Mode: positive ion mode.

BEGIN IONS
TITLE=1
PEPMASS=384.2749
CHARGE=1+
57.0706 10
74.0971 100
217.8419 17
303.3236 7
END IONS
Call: Peaks explained: 74.0971 C4H12N+, 57.0706 C4H9+. Composition C21H38NO5+; not identified further. Confidence 0.92. Retention time: 514 s.

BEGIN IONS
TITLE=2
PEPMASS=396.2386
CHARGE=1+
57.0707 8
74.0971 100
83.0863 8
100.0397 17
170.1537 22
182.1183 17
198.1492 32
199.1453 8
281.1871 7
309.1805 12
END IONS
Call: Composition C21H34NO6+; not identified further. Another ion of the same compound would help confirm this. Confidence 0.92. Retention time: 375 s.

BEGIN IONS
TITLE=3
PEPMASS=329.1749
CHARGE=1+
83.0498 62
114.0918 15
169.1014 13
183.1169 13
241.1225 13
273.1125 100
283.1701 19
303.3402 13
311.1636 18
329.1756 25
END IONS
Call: Peaks explained: 283.1701 C19H23O2+, 273.1125 C16H17O4+, 83.0498 C5H7O+. Composition C20H25O4+; not identified further. Confidence 1.00. Retention time: 417 s.

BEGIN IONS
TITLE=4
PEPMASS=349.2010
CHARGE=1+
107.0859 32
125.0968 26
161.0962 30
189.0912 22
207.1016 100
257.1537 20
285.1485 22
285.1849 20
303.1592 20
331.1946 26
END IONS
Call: Main product ions: 257.1537 C17H21O2+, 207.1016 C12H15O3+, 189.0912 C12H13O2+, 161.0962 C11H13O+, 125.0968 C8H13O+, 107.0859 C8H11+. Composition C20H29O5+; not identified further. Confidence 1.00. Retention time: 385 s.

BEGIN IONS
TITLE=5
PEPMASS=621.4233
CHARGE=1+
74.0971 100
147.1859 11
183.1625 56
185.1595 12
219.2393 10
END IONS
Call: Unknown. Retention time: 515 s.

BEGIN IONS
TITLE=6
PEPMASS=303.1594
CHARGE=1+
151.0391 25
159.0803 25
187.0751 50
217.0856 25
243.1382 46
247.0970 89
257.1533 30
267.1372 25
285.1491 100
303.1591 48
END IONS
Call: Fragment formulas: 285.1491 C18H21O3+, 247.0970 C14H15O4+. Composition C18H23O4+; not identified further. Confidence 1.00. Retention time: 410 s.

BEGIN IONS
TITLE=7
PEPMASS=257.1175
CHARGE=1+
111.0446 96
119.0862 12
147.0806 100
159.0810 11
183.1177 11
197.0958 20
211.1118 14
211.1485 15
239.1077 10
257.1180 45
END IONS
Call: Main product ions: 147.0806 C10H11O+, 111.0446 C6H7O2+. Composition C16H17O3+; not identified further. Confidence 0.99. Retention time: 471 s.

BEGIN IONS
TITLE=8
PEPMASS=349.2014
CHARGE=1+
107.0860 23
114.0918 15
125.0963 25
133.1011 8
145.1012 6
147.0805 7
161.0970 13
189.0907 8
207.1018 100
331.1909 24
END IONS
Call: Peaks explained: 331.1909 C20H27O4+, 207.1018 C12H15O3+, 189.0907 C12H13O2+, 161.0970 C11H13O+, 125.0963 C8H13O+, 107.0860 C8H11+. Composition C20H29O5+; not identified further. Confidence 1.00. Retention time: 405 s.

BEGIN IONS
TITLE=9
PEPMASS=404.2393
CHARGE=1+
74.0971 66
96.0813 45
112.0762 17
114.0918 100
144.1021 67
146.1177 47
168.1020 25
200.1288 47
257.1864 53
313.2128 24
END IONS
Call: Fragment formulas: 144.1021 C7H14NO2+, 114.0918 C6H12NO+. C18H34N3O7+; most likely C18H33N3O7 as [M+H]+. No structure assigned. Confidence 0.91. Retention time: 393 s.

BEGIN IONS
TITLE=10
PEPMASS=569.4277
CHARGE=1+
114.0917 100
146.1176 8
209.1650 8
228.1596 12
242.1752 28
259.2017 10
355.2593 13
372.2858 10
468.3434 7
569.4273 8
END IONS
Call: Assigned ions: 259.2017 C13H27N2O3+, 242.1752 C13H24NO3+, 228.1596 C12H22NO3+, 114.0917 C6H12NO+. C30H57N4O6+; most likely C30H56N4O6 as [M+H]+. No structure assigned. Class: Fatty Acyls. Confidence 0.99. Retention time: 386 s.
Candidates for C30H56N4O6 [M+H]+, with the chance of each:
CCCCC(=O)NCCCCCC(=O)NCCCCCC(=O)NCCCCCC(=O)NCCCCCC(=O)OC (in silico) 0.14
none of these 0.86

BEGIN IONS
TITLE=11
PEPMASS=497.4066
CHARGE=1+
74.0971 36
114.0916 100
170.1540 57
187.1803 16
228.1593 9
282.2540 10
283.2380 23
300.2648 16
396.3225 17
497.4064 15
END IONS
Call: Fragment formulas: 170.1540 C10H20NO+, 114.0916 C6H12NO+, 74.0971 C4H12N+. C27H53N4O4+; most likely C27H52N4O4 as [M+H]+. No structure assigned. Class: Fatty Acyls. Confidence 0.97. Retention time: 386 s.

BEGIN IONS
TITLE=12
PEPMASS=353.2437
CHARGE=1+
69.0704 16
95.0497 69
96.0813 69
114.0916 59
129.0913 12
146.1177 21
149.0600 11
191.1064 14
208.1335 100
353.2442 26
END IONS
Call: Fragments: 208.1335 C12H18NO2+, 146.1177 C7H16NO2+, 114.0916 C6H12NO+, 96.0813 C6H10N+, 95.0497 C6H7O+, 69.0704 C5H9+. C19H33N2O4+; most likely C19H32N2O4 as [M+H]+. No structure assigned. Class: Fatty Acyls. Confidence 0.84. Retention time: 398 s.

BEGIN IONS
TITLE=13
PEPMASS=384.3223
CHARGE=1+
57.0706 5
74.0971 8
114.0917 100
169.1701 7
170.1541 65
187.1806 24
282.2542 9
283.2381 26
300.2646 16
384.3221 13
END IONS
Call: Main product ions: 283.2381 C16H31N2O2+, 282.2542 C16H32N3O+, 187.1806 C10H23N2O+, 170.1541 C10H20NO+, 114.0917 C6H12NO+, 74.0971 C4H12N+. C21H42N3O3+; most likely C21H41N3O3 as [M+H]+. No structure assigned. Class: Fatty Acyls. Confidence 0.99. Retention time: 377 s.

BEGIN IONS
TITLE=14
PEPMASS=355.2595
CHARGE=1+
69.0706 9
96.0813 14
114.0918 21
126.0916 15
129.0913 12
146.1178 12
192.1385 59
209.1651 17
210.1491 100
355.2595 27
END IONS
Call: Assigned ions: 210.1491 C12H20NO2+, 209.1651 C12H21N2O+, 192.1385 C12H18NO+, 126.0916 C7H12NO+, 114.0918 C6H12NO+, 96.0813 C6H10N+. Composition C19H35N2O4+; not identified further. Confidence 0.99. Retention time: 372 s.

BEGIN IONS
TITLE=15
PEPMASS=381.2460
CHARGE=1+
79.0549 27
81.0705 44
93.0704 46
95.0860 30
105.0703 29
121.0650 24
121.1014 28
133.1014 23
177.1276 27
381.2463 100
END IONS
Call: Fragment formulas: 95.0860 C7H11+, 93.0704 C7H9+, 81.0705 C6H9+. Precursor ion composition C22H37O3S+; no structure assigned. Retention time: 385 s.

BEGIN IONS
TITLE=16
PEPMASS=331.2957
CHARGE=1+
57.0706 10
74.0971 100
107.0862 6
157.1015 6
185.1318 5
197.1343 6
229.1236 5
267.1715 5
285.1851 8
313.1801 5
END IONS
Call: Composition C18H39N2O3+; not identified further. Another ion of the same compound would help confirm this. Confidence 0.95. Retention time: 507 s.

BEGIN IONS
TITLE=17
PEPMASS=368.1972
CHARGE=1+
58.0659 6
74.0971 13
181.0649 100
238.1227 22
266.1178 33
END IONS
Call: Best ion formula, uncertain: C21H26N3O3+. Confidence 0.80. Retention time: 364 s.

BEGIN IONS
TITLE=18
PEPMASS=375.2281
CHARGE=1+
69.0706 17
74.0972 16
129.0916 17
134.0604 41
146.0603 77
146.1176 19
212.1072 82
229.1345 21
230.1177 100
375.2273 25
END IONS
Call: Assigned ions: 230.1177 C14H16NO2+, 212.1072 C14H14NO+. C21H31N2O4+; most likely C21H30N2O4 as [M+H]+. No structure assigned. Confidence 0.95. Retention time: 396 s.

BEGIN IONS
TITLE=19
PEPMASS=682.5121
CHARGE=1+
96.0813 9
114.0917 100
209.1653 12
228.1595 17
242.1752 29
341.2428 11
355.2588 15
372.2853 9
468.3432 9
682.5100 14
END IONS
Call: Fragment formulas: 242.1752 C13H24NO3+, 228.1595 C12H22NO3+, 209.1653 C12H21N2O+, 114.0917 C6H12NO+. C36H68N5O7+; most likely C36H67N5O7 as [M+H]+. No structure assigned. Class: Fatty Acyls. Confidence 0.95. Retention time: 393 s.

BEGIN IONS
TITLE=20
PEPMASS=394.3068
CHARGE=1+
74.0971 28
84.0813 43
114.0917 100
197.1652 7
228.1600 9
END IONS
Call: Ion C22H40N3O3+; neutral C22H39N3O3, RDBE 5; structure open. Retention time: 416 s.

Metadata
Source given for the study: environmental samples
Acquired on: Q Exactive HF
Preparation in this study: Seawater DOM solid-phase extracted on PPL cartridges; LC-MS/MS in positive mode on a Q Exactive HF.
Sample: setting: incubation experiment E2; extract: PPL solid-phase extraction; method: LC-MS/MS positive mode, Q Exactive HF; material: seawater dissolved organic matter
Dataset: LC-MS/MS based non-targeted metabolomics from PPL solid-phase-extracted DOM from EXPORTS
Tags: DOM, LC-MS/MS
